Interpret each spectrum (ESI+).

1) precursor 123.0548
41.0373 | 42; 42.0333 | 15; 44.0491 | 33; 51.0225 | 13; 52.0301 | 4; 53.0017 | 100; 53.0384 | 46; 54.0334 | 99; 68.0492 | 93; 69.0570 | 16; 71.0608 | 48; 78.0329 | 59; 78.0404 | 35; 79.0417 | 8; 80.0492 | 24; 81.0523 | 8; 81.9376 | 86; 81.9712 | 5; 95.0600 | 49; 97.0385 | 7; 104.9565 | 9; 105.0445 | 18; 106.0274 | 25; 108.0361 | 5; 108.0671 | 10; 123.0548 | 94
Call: Composition C6H7N2O+; not identified further. Retention 443 s.
Annotated peaks: 42.0333: C2H4N+; 51.0225: C4H3+; 53.0017: C3HO+; 53.0384: C4H5+; 54.0334: C3H4N+; 68.0492: C4H6N+; 78.0329: C5H4N+; 80.0492: C5H6N+; 95.0600: C5H7N2+; 97.0385: C4H5N2O+; 105.0445: C6H5N2+; 123.0548: precursor

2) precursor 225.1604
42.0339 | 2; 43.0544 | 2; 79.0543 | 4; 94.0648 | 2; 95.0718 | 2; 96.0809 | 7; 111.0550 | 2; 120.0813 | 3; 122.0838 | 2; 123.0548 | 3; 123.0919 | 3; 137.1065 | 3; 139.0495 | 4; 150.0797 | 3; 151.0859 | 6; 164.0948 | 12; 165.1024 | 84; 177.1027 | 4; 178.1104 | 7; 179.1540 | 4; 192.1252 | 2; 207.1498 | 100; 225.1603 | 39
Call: Likely formula C12H20N2O2 ([M+H]+, ion C12H21N2O2+). Likely class: Diazines. Retention 364 s.
Annotated peaks: 79.0543: C6H7+; 96.0809: C6H10N+; 139.0495: C6H7N2O2+; 151.0859: C8H11N2O+; 164.0948: C9H12N2O+•; 165.1024: C9H13N2O+; 177.1027: C10H13N2O+; 207.1498: C12H19N2O+; 225.1603: precursor
Candidates for C12H20N2O2 [M+H]+, with the chance of each: 6-(2-hydroxybutan-2-yl)-3-(2-methylpropyl)-1H-pyrazin-2-one, CCC(C)(O)c1cnc(CC(C)C)c(=O)[nH]1, p=24%; Neoaspergillic acid, CC(C)Cc1ncc(CC(C)C)[n+]([O-])c1O, p=5%; Aspergillic acid, CCC(C)c1cnc(CC(C)C)c(=O)n1O, p=4%; other, p=67%

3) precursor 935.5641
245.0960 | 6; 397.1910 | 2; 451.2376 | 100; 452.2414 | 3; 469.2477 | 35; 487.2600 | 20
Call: No confident match or formula. Retention 353 s.

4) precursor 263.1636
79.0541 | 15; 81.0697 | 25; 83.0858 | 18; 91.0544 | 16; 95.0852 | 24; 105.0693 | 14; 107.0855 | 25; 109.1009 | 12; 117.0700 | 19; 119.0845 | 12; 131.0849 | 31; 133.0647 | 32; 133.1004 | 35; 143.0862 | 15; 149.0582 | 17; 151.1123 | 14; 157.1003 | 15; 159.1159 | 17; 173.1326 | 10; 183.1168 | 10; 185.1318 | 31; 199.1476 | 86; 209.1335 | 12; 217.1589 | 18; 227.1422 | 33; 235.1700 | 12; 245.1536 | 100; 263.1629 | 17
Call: Composition C16H23O3+; not identified further. Retention 429 s.
Annotated peaks: 79.0541: C6H7+; 81.0697: C6H9+; 83.0858: C6H11+; 91.0544: C7H7+; 95.0852: C7H11+; 105.0693: C8H9+; 107.0855: C8H11+; 109.1009: C8H13+; 117.0700: C9H9+; 119.0845: C9H11+; 131.0849: C10H11+; 133.0647: C9H9O+; 133.1004: C10H13+; 151.1123: C10H15O+; 157.1003: C12H13+; 159.1159: C12H15+; 173.1326: C13H17+; 183.1168: C14H15+; 185.1318: C14H17+; 199.1476: C15H19+; 217.1589: C15H21O+; 227.1422: C16H19O+; 235.1700: C15H23O2+; 245.1536: C16H21O2+; 263.1629: precursor

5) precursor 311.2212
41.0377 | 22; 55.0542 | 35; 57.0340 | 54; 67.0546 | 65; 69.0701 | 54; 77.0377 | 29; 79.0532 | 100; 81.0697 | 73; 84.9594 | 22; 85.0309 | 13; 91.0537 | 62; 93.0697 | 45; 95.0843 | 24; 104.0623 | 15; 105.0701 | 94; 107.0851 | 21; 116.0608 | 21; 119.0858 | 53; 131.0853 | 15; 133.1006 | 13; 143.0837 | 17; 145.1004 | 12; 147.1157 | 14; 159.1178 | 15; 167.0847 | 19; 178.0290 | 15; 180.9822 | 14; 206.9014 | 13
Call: Composition C18H31O4+; not identified further. Retention 374 s.
Annotated peaks: 41.0377: C3H5+; 55.0542: C4H7+; 57.0340: C3H5O+; 67.0546: C5H7+; 69.0701: C5H9+; 77.0377: C6H5+; 79.0532: C6H7+; 81.0697: C6H9+; 91.0537: C7H7+; 93.0697: C7H9+; 104.0623: C8H8+•; 105.0701: C8H9+; 107.0851: C8H11+; 116.0608: C9H8+•; 119.0858: C9H11+; 131.0853: C10H11+; 133.1006: C10H13+; 145.1004: C11H13+; 147.1157: C11H15+; 167.0847: C13H11+
Candidates for C18H30O4 [M+H]+, with the chance of each: Sterebin A, CC(=O)C=CC1C(C)(O)C(O)C(O)C2C(C)(C)CCCC21C, p=22%; other, p=78%

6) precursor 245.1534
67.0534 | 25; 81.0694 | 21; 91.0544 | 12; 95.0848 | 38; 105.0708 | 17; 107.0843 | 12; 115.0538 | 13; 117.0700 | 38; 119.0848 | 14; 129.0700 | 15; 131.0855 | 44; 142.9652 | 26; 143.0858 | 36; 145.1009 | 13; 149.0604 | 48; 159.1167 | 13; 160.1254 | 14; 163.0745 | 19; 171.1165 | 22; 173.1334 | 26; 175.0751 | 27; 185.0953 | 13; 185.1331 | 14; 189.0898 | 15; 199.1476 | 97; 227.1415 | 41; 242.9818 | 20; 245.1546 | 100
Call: Composition C16H21O2+; not identified further. Retention 477 s.
Annotated peaks: 67.0534: C5H7+; 81.0694: C6H9+; 91.0544: C7H7+; 95.0848: C7H11+; 107.0843: C8H11+; 115.0538: C9H7+; 117.0700: C9H9+; 119.0848: C9H11+; 129.0700: C10H9+; 131.0855: C10H11+; 143.0858: C11H11+; 145.1009: C11H13+; 159.1167: C12H15+; 163.0745: C10H11O2+; 171.1165: C13H15+; 175.0751: C11H11O2+; 185.0953: C13H13O+; 189.0898: C12H13O2+; 199.1476: C15H19+; 227.1415: C16H19O+; 245.1546: precursor

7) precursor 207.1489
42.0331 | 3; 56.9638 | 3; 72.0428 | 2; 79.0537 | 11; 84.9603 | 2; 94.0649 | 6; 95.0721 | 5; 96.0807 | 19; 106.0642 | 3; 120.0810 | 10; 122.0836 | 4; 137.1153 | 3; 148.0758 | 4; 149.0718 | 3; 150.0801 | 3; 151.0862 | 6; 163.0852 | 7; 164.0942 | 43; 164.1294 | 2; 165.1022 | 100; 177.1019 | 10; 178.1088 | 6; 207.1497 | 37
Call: Likely formula C12H18N2O ([M+H]+, ion C12H19N2O+). Retention 455 s.
Annotated peaks: 79.0537: C6H7+; 94.0649: C6H8N+; 96.0807: C6H10N+; 120.0810: C8H10N+; 151.0862: C8H11N2O+; 164.0942: C9H12N2O+•; 165.1022: C9H13N2O+; 177.1019: C10H13N2O+; 207.1497: precursor
Candidates for C12H18N2O [M+H]+, with the chance of each: Monarubin A, C=C(CC)c1cnc(CC(C)C)c(=O)[nH]1, p=14%; other, p=86%

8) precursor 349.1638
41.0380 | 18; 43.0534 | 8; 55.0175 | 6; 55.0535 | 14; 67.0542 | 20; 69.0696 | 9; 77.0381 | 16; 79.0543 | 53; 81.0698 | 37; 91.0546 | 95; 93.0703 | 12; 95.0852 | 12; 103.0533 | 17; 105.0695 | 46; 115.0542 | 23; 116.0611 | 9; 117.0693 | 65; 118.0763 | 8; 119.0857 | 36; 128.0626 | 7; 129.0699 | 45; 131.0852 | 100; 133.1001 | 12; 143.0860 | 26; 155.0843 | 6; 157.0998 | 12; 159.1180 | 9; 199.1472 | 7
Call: Tentative composition C19H25O6+. Retention 478 s.
Annotated peaks: 41.0380: C3H5+; 43.0534: C3H7+; 55.0175: C3H3O+; 55.0535: C4H7+; 67.0542: C5H7+; 69.0696: C5H9+; 77.0381: C6H5+; 79.0543: C6H7+; 81.0698: C6H9+; 91.0546: C7H7+; 93.0703: C7H9+; 95.0852: C7H11+; 103.0533: C8H7+; 105.0695: C8H9+; 115.0542: C9H7+; 117.0693: C9H9+; 119.0857: C9H11+; 129.0699: C10H9+; 131.0852: C10H11+; 133.1001: C10H13+; 143.0860: C11H11+; 155.0843: C12H11+; 157.0998: C12H13+; 199.1472: C15H19+

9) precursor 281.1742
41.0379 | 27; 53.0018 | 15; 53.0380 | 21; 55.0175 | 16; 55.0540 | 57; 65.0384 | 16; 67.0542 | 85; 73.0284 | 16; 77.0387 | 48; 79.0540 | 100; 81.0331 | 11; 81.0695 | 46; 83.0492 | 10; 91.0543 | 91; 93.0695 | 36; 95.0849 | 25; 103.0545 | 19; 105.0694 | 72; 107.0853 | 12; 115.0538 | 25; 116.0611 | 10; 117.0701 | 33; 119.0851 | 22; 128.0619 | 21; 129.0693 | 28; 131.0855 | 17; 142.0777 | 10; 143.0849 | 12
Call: Composition C16H25O4+; not identified further. Retention 430 s.
Annotated peaks: 41.0379: C3H5+; 53.0018: C3HO+; 53.0380: C4H5+; 55.0175: C3H3O+; 55.0540: C4H7+; 65.0384: C5H5+; 67.0542: C5H7+; 73.0284: C3H5O2+; 77.0387: C6H5+; 79.0540: C6H7+; 81.0331: C5H5O+; 81.0695: C6H9+; 83.0492: C5H7O+; 91.0543: C7H7+; 93.0695: C7H9+; 95.0849: C7H11+; 103.0545: C8H7+; 105.0694: C8H9+; 107.0853: C8H11+; 115.0538: C9H7+; 117.0701: C9H9+; 119.0851: C9H11+; 128.0619: C10H8+•; 129.0693: C10H9+; 131.0855: C10H11+; 143.0849: C11H11+

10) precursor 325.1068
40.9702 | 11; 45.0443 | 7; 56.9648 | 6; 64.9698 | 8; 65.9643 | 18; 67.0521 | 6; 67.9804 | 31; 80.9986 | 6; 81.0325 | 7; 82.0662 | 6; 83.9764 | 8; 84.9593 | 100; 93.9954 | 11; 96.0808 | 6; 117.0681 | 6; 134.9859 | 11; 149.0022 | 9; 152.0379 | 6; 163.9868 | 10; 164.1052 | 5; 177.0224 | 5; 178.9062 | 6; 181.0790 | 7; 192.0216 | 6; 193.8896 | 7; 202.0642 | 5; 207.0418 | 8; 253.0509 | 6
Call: Unknown. Retention 340 s.

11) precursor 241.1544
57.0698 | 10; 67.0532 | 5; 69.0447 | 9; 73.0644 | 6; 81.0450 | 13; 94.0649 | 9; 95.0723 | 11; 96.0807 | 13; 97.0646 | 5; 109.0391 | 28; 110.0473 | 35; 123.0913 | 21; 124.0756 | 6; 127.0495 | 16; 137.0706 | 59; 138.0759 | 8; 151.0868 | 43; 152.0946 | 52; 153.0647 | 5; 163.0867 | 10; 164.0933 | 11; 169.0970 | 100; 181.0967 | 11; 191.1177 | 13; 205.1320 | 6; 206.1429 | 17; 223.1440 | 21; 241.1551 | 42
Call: Likely formula C12H20N2O3 ([M+H]+, ion C12H21N2O3+). Likely class: Diazines. Retention 380 s.
Annotated peaks: 57.0698: C4H9+; 67.0532: C5H7+; 69.0447: C3H5N2+; 73.0644: C4H9O+; 81.0450: C4H5N2+; 94.0649: C6H8N+; 96.0807: C6H10N+; 97.0646: C6H9O+; 109.0391: C5H5N2O+; 110.0473: C5H6N2O+•; 123.0913: C7H11N2+; 124.0756: C7H10NO+; 127.0495: C5H7N2O2+; 137.0706: C7H9N2O+; 151.0868: C8H11N2O+; 152.0946: C8H12N2O+•; 153.0647: C7H9N2O2+; 163.0867: C9H11N2O+; 164.0933: C9H12N2O+•; 169.0970: C8H13N2O2+; 181.0967: C9H13N2O2+; 191.1177: C11H15N2O+; 205.1320: C12H17N2O+; 223.1440: C12H19N2O2+; 241.1551: precursor
Candidates for C12H20N2O3 [M+H]+, with the chance of each: Neohydroxyaspergillic Acid, CC(C)Cc1ncc(C(O)C(C)C)n(O)c1=O, p=19%; CCC(C)(O)c1cnc(CC(C)C)c(=O)n1O, p=16%; other, p=65%

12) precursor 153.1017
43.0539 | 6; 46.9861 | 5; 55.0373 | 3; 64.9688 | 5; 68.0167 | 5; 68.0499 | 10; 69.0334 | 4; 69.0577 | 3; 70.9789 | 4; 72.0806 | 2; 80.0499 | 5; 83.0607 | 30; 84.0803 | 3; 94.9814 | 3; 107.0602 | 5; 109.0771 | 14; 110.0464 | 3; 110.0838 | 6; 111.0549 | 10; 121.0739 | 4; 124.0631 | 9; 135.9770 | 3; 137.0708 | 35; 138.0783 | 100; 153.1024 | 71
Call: Likely formula C8H12N2O ([M+H]+, ion C8H13N2O+). Retention 393 s.
Annotated peaks: 43.0539: C3H7+; 68.0499: C4H6N+; 80.0499: C5H6N+; 83.0607: C4H7N2+; 107.0602: C6H7N2+; 111.0549: C5H7N2O+; 137.0708: C7H9N2O+; 138.0783: C7H10N2O+•; 153.1024: precursor

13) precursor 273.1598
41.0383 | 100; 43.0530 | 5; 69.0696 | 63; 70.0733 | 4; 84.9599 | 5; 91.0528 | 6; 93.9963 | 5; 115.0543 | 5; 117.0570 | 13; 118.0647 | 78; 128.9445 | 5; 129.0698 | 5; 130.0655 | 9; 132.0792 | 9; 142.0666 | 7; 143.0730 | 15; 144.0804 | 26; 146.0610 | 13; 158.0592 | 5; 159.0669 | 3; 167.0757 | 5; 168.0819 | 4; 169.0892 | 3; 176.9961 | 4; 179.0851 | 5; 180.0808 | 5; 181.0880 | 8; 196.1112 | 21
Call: Composition C16H21N2O2+; not identified further. Retention 363 s.
Annotated peaks: 41.0383: C3H5+; 69.0696: C5H9+; 115.0543: C9H7+; 117.0570: C8H7N+•; 118.0647: C8H8N+; 129.0698: C10H9+; 130.0655: C9H8N+; 143.0730: C10H9N+•; 144.0804: C10H10N+; 158.0592: C10H8NO+; 179.0851: C14H11+; 180.0808: C13H10N+; 196.1112: C14H14N+
Candidates for C16H20N2O2 [M+H]+, with the chance of each: 2-amino-3-[1-(3-methylbut-2-enyl)indol-3-yl]propanoic acid, CC(C)=CCn1cc(CC(N)C(=O)O)c2ccccc21, p=4%; R-n-dmat, C=CC(C)(C)n1cc(CC(N)C(=O)O)c2ccccc21, p=4%; CC(C)=CCc1cccc2[nH]cc(CC(N)C(=O)O)c12, p=4%; other, p=88%

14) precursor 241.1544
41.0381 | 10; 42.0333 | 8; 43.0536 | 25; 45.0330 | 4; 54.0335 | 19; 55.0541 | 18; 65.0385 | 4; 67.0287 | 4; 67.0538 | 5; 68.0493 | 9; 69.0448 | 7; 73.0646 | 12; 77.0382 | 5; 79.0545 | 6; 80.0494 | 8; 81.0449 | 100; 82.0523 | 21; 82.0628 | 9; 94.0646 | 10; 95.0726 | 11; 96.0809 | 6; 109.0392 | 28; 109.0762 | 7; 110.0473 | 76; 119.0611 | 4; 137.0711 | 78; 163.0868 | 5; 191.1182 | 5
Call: Likely formula C12H20N2O3 ([M+H]+, ion C12H21N2O3+). Likely class: Diazines. Retention 338 s.
Annotated peaks: 41.0381: C3H5+; 42.0333: C2H4N+; 43.0536: C3H7+; 54.0335: C3H4N+; 55.0541: C4H7+; 65.0385: C5H5+; 67.0287: C3H3N2+; 67.0538: C5H7+; 68.0493: C4H6N+; 69.0448: C3H5N2+; 73.0646: C4H9O+; 77.0382: C6H5+; 79.0545: C6H7+; 80.0494: C5H6N+; 81.0449: C4H5N2+; 94.0646: C6H8N+; 96.0809: C6H10N+; 109.0392: C5H5N2O+; 109.0762: C6H9N2+; 110.0473: C5H6N2O+•; 137.0711: C7H9N2O+; 163.0868: C9H11N2O+; 191.1182: C11H15N2O+
Candidates for C12H20N2O3 [M+H]+, with the chance of each: CCC(C)(O)c1cnc(CC(C)C)c(=O)n1O, p=23%; Neohydroxyaspergillic Acid, CC(C)Cc1ncc(C(O)C(C)C)n(O)c1=O, p=19%; other, p=58%

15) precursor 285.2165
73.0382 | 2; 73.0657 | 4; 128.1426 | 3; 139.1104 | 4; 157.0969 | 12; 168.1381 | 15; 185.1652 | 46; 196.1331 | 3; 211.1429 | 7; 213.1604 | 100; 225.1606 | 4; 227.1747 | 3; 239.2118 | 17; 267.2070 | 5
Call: Likely formula C15H28N2O3 ([M+H]+, ion C15H29N2O3+). Retention 375 s.
Annotated peaks: 157.0969: C7H13N2O2+; 168.1381: C10H18NO+; 185.1652: C10H21N2O+; 211.1429: C11H19N2O2+; 213.1604: C11H21N2O2+; 239.2118: C14H27N2O+; 267.2070: C15H27N2O2+

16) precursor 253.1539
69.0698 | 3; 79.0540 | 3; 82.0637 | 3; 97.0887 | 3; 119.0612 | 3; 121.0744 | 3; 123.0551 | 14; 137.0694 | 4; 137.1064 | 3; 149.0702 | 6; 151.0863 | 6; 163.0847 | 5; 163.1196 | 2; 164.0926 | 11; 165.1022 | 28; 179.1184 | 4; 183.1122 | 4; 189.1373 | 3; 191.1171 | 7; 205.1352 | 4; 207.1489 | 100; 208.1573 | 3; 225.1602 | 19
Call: Likely formula C13H20N2O3 ([M+H]+, ion C13H21N2O3+). Retention 383 s.
Annotated peaks: 123.0551: C6H7N2O+; 149.0702: C8H9N2O+; 151.0863: C8H11N2O+; 165.1022: C9H13N2O+; 179.1184: C10H15N2O+; 183.1122: C9H15N2O2+; 191.1171: C11H15N2O+; 207.1489: C12H19N2O+; 225.1602: C12H21N2O2+

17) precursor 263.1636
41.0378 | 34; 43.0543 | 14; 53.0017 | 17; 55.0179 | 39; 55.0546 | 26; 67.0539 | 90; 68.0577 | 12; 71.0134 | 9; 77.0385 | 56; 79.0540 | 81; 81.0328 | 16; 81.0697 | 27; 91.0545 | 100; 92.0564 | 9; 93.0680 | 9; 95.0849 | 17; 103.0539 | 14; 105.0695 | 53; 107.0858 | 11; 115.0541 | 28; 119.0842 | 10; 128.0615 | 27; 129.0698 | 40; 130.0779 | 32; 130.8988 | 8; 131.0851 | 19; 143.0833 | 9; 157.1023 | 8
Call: Composition C16H23O3+; not identified further. Retention 478 s.
Annotated peaks: 41.0378: C3H5+; 43.0543: C3H7+; 53.0017: C3HO+; 55.0179: C3H3O+; 55.0546: C4H7+; 67.0539: C5H7+; 71.0134: C3H3O2+; 77.0385: C6H5+; 79.0540: C6H7+; 81.0328: C5H5O+; 81.0697: C6H9+; 91.0545: C7H7+; 95.0849: C7H11+; 103.0539: C8H7+; 105.0695: C8H9+; 107.0858: C8H11+; 115.0541: C9H7+; 128.0615: C10H8+•; 129.0698: C10H9+; 130.0779: C10H10+•; 131.0851: C10H11+

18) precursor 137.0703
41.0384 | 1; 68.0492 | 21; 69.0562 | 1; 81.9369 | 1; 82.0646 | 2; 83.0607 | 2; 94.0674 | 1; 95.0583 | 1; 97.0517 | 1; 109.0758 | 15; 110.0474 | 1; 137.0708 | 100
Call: Composition C7H9N2O+; not identified further. Retention 390 s.
Annotated peaks: 68.0492: C4H6N+; 82.0646: C5H8N+; 83.0607: C4H7N2+; 109.0758: C6H9N2+; 137.0708: precursor

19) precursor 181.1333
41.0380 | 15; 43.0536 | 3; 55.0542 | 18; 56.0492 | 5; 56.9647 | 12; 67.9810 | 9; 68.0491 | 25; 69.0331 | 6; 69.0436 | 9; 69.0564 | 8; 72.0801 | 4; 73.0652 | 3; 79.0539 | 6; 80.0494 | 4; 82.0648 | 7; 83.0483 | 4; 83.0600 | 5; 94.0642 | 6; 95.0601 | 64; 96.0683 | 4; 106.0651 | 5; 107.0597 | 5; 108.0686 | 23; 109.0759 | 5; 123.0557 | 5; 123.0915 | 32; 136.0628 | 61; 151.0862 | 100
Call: Likely formula C10H16N2O ([M+H]+, ion C10H17N2O+). Retention 361 s.
Annotated peaks: 41.0380: C3H5+; 55.0542: C4H7+; 56.0492: C3H6N+; 68.0491: C4H6N+; 69.0331: C4H5O+; 69.0436: C3H5N2+; 72.0801: C4H10N+; 79.0539: C6H7+; 80.0494: C5H6N+; 82.0648: C5H8N+; 83.0600: C4H7N2+; 94.0642: C6H8N+; 95.0601: C5H7N2+; 106.0651: C7H8N+; 107.0597: C6H7N2+; 108.0686: C6H8N2+•; 109.0759: C6H9N2+; 123.0557: C6H7N2O+; 123.0915: C7H11N2+; 151.0862: C8H11N2O+

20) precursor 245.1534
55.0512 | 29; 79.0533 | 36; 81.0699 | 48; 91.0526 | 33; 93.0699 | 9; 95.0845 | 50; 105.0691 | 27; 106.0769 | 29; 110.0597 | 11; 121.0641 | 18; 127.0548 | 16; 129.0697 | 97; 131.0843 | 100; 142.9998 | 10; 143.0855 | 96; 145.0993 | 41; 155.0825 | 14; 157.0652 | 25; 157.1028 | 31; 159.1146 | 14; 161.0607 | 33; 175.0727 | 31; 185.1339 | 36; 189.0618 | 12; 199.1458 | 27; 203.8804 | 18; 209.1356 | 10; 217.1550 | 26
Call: Composition C16H21O2+; not identified further. May be an in-source fragment. Retention 433 s.
Annotated peaks: 79.0533: C6H7+; 81.0699: C6H9+; 93.0699: C7H9+; 95.0845: C7H11+; 105.0691: C8H9+; 106.0769: C8H10+•; 121.0641: C8H9O+; 127.0548: C10H7+; 129.0697: C10H9+; 131.0843: C10H11+; 143.0855: C11H11+; 157.0652: C11H9O+

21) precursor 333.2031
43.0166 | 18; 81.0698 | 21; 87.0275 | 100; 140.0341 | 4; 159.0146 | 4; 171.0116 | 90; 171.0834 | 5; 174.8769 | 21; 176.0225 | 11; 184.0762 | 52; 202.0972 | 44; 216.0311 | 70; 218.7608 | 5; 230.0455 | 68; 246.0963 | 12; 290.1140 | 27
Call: No annotation. Retention 436 s.

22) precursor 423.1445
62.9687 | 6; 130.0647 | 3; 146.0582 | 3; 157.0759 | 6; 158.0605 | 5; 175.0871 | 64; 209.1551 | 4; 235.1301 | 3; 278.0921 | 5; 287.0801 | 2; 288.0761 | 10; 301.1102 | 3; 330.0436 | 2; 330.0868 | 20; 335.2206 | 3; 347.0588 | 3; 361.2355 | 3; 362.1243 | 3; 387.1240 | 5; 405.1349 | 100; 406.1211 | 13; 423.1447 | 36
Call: Likely formula C25H18N4O3 ([M+H]+, ion C25H19N4O3+). Retention 486 s.
Annotated peaks: 157.0759: C10H9N2+; 158.0605: C10H8NO+; 175.0871: C10H11N2O+; 278.0921: C16H12N3O2+; 288.0761: C17H10N3O2+; 330.0868: C19H12N3O3+; 387.1240: C25H15N4O+; 405.1349: C25H17N4O2+; 423.1447: precursor
Candidates for C25H18N4O3 [M+H]+, with the chance of each: Asperlicin E, O=C1c2ccccc2-n2c(nc3ccccc3c2=O)C2CC3(O)c4ccccc4NC3N12, p=44%; O=C1NC(CC23OC2Nc2ccccc23)c2nc3ccccc3c(=O)n2-c2ccccc21, p=12%; other, p=44%

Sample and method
Source: Aspergillus section Flavi
MS platform: Agilent Quadrupole Time-of-Flight LC/MS
Run details: material: agar culture plugs; medium: Czapek yeast agar (CYA); extract: isopropanol:ethyl acetate (1:3) with 1% formic acid; time: 7 days
Dataset: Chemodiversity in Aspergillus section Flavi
